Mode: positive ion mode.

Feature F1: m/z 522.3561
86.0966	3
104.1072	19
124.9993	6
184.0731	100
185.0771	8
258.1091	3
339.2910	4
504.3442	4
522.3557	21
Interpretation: lysophosphatidylcholine; LPC 18:1; C26H52NO7P; [M+H]+. Double-bond position and branching are not determined. Retention time: 7.2 min.
Peaks:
104.1072 C5H14NO+
124.9993 C2H6O4P+
184.0731 C5H15NO4P+
504.3442 C26H51NO6P+
522.3557 C26H53NO7P+ (precursor)

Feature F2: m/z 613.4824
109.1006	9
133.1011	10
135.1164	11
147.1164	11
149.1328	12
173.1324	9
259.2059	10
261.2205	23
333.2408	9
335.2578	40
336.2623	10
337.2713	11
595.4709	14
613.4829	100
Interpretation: Likely formula C39H64O5 ([M+H]+, ion C39H65O5+). Class: Glycerolipids. Retention time: 9.6 min.
Peaks:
109.1006 C8H13+
133.1011 C10H13+
135.1164 C10H15+
147.1164 C11H15+
149.1328 C11H17+
173.1324 C13H17+
259.2059 C18H27O+
261.2205 C18H29O+
333.2408 C21H33O3+
335.2578 C21H35O3+
337.2713 C21H37O3+
595.4709 C39H63O4+
613.4829 C39H65O5+ (precursor)

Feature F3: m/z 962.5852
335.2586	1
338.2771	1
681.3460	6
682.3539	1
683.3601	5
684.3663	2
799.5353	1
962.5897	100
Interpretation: No confident match or formula. Retention time: 9.9 min.

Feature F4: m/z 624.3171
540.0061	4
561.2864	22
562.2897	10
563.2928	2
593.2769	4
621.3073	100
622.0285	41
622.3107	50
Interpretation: No annotation. Retention time: 9.7 min.

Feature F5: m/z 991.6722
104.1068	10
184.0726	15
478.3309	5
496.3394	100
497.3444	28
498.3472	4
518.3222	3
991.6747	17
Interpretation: Composition C48H101N2O14P2+; not identified further. Class: Glycerophospholipids. Retention time: 7.0 min.
Peaks:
104.1068 C5H14NO+
184.0726 C5H15NO4P+
991.6747 C48H101N2O14P2+ (precursor)

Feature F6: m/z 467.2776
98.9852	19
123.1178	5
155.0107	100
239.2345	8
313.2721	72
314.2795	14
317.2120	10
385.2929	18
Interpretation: Composition C22H44O8P+; not identified further. Class: Glycerophospholipids. Retention time: 7.1 min.
Peaks:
155.0107 C3H8O5P+
313.2721 C19H37O3+
317.2120 C20H29O3+
385.2929 C22H41O5+

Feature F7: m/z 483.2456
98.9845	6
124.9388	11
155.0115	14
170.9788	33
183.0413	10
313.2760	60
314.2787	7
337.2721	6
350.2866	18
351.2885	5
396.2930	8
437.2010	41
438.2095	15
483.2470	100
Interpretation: Unknown. Retention time: 7.9 min.

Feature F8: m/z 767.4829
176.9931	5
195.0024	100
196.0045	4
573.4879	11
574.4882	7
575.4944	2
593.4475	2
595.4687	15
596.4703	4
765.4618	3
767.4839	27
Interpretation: Likely formula C40H73O10P ([M+Na]+, ion C40H73NaO10P+). Class: Glycerophospholipids. Retention time: 13.1 min.
Peaks:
195.0024 C3H9NaO6P+
573.4879 C37H65O4+
767.4839 C40H73NaO10P+ (precursor)

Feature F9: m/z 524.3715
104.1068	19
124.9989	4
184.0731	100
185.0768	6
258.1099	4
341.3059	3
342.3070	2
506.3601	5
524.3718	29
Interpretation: LPC 18:0, C26H54NO7P, [M+H]+; lysophosphatidylcholine by its class-specific fragments. Retention time: 7.6 min.
Peaks:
104.1068 C5H14NO+
184.0731 C5H15NO4P+
506.3601 C26H53NO6P+
524.3718 C26H55NO7P+ (precursor)

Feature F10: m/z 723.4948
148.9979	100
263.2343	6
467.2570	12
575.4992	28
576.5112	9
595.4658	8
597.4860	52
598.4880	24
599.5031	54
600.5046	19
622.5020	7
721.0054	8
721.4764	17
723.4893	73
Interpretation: No confident match or formula. Retention time: 10.7 min.

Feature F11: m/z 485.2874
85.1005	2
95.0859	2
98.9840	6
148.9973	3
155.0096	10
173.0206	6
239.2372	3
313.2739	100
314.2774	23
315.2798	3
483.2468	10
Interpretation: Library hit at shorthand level: LPG 16:0 | C22H45O9P | [M+H]+. Retention time: 7.1 min.
Peaks:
155.0096 C3H8O5P+
173.0206 C3H10O6P+
239.2372 C16H31O+
313.2739 C19H37O3+

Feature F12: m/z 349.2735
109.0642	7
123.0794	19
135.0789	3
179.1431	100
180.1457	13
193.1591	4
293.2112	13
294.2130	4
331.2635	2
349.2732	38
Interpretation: Composition C22H37O3+; not identified further. Retention time: 7.7 min.
Peaks:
109.0642 C7H9O+
123.0794 C8H11O+
179.1431 C12H19O+
193.1591 C13H21O+
293.2112 C18H29O3+
349.2732 C22H37O3+ (precursor)

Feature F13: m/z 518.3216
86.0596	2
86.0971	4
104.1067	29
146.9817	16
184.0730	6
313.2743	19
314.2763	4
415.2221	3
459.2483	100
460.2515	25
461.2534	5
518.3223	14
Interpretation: C24H50NO7P, [M+Na]+: LPC 16:0 or an isomer (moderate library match). (lysophosphatidylcholine). Retention time: 7.0 min.
Peaks:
86.0971 C5H12N+
104.1067 C5H14NO+
146.9817 C2H5NaO4P+
313.2743 C19H37O3+
415.2221 C19H37NaO6P+
459.2483 C21H41NaO7P+
518.3223 C24H50NNaO7P+ (precursor)

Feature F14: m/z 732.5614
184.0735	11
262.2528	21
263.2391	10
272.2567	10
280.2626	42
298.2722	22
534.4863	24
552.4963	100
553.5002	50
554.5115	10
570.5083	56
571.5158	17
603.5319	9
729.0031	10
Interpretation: Likely formula C40H77NO10 ([M+H]+, ion C40H78NO10+). Retention time: 9.7 min.
Peaks:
184.0735 C9H12O4+•
262.2528 C18H32N+
272.2567 C16H34NO2+
280.2626 C18H34NO+
298.2722 C18H36NO2+
534.4863 C34H64NO3+
552.4963 C34H66NO4+
553.5002 C38H65O2+
554.5115 C34H68NO4+
570.5083 C34H68NO5+
603.5319 C39H71O4+

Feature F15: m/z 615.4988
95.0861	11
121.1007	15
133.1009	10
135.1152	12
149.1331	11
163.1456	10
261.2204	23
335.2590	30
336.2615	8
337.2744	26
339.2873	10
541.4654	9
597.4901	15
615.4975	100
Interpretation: Ion formula probably C39H67O5+. Retention time: 9.9 min.
Peaks:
95.0861 C7H11+
121.1007 C9H13+
133.1009 C10H13+
149.1331 C11H17+
261.2204 C18H29O+
335.2590 C21H35O3+
337.2744 C21H37O3+
339.2873 C21H39O3+
597.4901 C39H65O4+
615.4975 C39H67O5+ (precursor)

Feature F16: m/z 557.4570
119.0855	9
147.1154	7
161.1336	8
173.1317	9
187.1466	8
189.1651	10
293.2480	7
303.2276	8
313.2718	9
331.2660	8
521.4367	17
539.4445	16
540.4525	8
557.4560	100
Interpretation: Composition C36H61O4+; not identified further. Retention time: 7.1 min.
Peaks:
119.0855 C9H11+
173.1317 C13H17+
293.2480 C19H33O2+
313.2718 C19H37O3+
521.4367 C36H57O2+
539.4445 C36H59O3+
540.4525 C36H60O3+•
557.4560 C36H61O4+ (precursor)

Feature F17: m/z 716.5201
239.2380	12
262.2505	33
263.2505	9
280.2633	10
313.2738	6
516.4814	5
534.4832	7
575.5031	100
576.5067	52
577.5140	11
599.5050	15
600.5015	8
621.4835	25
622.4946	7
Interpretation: phosphatidylethanolamine; PE 34:2; C39H74NO8P; [M+H]+. Retention time: 10.0 min.
Peaks:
280.2633 C18H34NO+
313.2738 C19H37O3+
575.5031 C37H67O4+
621.4835 C34H70O7P+
622.4946 C37H69NO4P+

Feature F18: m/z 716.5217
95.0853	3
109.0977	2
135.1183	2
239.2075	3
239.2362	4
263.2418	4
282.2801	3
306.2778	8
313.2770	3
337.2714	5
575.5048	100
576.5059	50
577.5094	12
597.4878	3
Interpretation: PE 34:2, C39H74NO8P, [M+H]+; phosphatidylethanolamine by its class-specific fragments. Retention time: 9.4 min.
Peaks:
239.2362 C16H31O+
306.2778 C20H36NO+
337.2714 C21H37O3+
575.5048 C37H67O4+

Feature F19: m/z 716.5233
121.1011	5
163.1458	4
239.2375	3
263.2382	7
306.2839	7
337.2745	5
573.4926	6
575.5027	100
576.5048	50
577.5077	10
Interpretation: [M+H]+ of PE 34:2, C39H74NO8P (rule-based lipid annotation). Retention time: 9.4 min.
Peaks:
121.1011 C9H13+
337.2745 C21H37O3+
575.5027 C37H67O4+

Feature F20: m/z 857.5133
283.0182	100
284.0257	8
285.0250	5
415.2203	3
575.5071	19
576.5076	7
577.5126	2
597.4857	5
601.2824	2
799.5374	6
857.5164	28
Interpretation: Likely formula C43H79O13P ([M+Na]+, ion C43H79NaO13P+). Retention time: 10.5 min.
Peaks:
283.0182 C6H13NaO9P+
857.5164 C43H79NaO13P+ (precursor)

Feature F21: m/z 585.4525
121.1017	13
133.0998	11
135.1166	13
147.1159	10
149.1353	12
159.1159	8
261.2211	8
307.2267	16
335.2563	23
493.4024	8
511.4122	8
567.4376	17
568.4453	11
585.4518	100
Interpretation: Ion formula probably C37H61O5+. Retention time: 9.7 min.
Peaks:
121.1017 C9H13+
135.1166 C10H15+
147.1159 C11H15+
159.1159 C12H15+
261.2211 C18H29O+
307.2267 C19H31O3+
335.2563 C21H35O3+
493.4024 C34H53O2+
511.4122 C34H55O3+
567.4376 C37H59O4+
568.4453 C37H60O4+•
585.4518 C37H61O5+ (precursor)

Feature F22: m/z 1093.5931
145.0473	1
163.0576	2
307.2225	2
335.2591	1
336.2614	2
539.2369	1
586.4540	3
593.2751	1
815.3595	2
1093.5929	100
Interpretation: Unassigned. Retention time: 8.8 min.

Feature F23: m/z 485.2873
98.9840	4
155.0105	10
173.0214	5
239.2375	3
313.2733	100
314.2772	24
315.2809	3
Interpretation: Lipid LPG 16:0 (C22H45O9P, [M+H]+), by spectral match. Retention time: 7.1 min.
Peaks:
155.0105 C3H8O5P+
173.0214 C3H10O6P+
239.2375 C16H31O+
313.2733 C19H37O3+

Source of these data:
Source given for the study: food metagenome
Instrument: maXis
Material: dill
Method: dilution 1x
Project: GFOP - subsets - Qemistree
